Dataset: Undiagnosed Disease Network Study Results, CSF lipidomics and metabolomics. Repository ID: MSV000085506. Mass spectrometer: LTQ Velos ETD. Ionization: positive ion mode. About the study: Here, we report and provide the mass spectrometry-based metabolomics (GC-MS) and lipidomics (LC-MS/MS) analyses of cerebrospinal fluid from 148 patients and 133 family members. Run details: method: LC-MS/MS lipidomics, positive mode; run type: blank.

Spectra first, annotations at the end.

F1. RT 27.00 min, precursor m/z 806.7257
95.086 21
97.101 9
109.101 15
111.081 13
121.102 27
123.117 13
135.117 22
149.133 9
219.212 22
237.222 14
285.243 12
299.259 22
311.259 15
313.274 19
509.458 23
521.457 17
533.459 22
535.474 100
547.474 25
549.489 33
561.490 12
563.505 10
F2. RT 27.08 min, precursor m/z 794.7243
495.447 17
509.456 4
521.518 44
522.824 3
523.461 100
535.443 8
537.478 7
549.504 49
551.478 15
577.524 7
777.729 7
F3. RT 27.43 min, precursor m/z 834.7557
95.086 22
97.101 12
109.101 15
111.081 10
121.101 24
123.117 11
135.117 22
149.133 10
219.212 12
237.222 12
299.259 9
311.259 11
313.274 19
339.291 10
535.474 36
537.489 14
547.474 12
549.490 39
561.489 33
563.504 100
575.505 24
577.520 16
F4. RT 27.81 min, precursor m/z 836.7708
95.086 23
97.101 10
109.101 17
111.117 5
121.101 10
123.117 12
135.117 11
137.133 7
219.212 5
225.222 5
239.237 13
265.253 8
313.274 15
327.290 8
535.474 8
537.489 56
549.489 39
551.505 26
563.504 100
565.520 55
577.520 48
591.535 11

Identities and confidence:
F1 (806.7257): [M+NH4]+ of TG 47:2, C50H92O6 (rule-based lipid annotation).
Peak formulas, by exact mass: 95.086: C7H11+; 97.101: C7H13+; 109.101: C8H13+; 111.081: C7H11O+; 121.102: C9H13+; 123.117: C9H15+; 135.117: C10H15+; 149.133: C11H17+; 219.212: C16H27+; 237.222: C16H29O+; 285.243: C17H33O3+; 299.259: C18H35O3+; 311.259: C19H35O3+; 313.274: C19H37O3+; 509.458: C32H61O4+; 521.457: C33H61O4+; 533.459: C34H61O4+; 535.474: C34H63O4+; 547.474: C35H63O4+; 549.489: C35H65O4+; 561.490: C36H65O4+; 563.505: C36H67O4+
F2 (794.7243): Ion formula C49H96NO6+; adduct and structure open. Class: Glycerolipids.
Peak formulas, by exact mass: 509.456: C32H61O4+; 577.524: C37H69O4+
F3 (834.7557): triacylglycerol; TG 49:2; C52H96O6; [M+NH4]+.
Peak formulas, by exact mass: 95.086: C7H11+; 97.101: C7H13+; 109.101: C8H13+; 111.081: C7H11O+; 121.101: C9H13+; 123.117: C9H15+; 135.117: C10H15+; 149.133: C11H17+; 219.212: C16H27+; 237.222: C16H29O+; 299.259: C18H35O3+; 311.259: C19H35O3+; 313.274: C19H37O3+; 339.291: C21H39O3+; 535.474: C34H63O4+; 537.489: C34H65O4+; 547.474: C35H63O4+; 549.490: C35H65O4+; 561.489: C36H65O4+; 563.504: C36H67O4+; 575.505: C37H67O4+; 577.520: C37H69O4+
F4 (836.7708): [M+NH4]+ of TG 49:1, C52H98O6 (rule-based lipid annotation). Sum composition; the individual chains are not resolved.
Peak formulas, by exact mass: 95.086: C7H11+; 97.101: C7H13+; 109.101: C8H13+; 111.117: C8H15+; 121.101: C9H13+; 123.117: C9H15+; 135.117: C10H15+; 137.133: C10H17+; 219.212: C16H27+; 225.222: C15H29O+; 239.237: C16H31O+; 265.253: C18H33O+; 313.274: C19H37O3+; 327.290: C20H39O3+; 535.474: C34H63O4+; 537.489: C34H65O4+; 549.489: C35H65O4+; 551.505: C35H67O4+; 563.504: C36H67O4+; 565.520: C36H69O4+; 577.520: C37H69O4+; 591.535: C38H71O4+
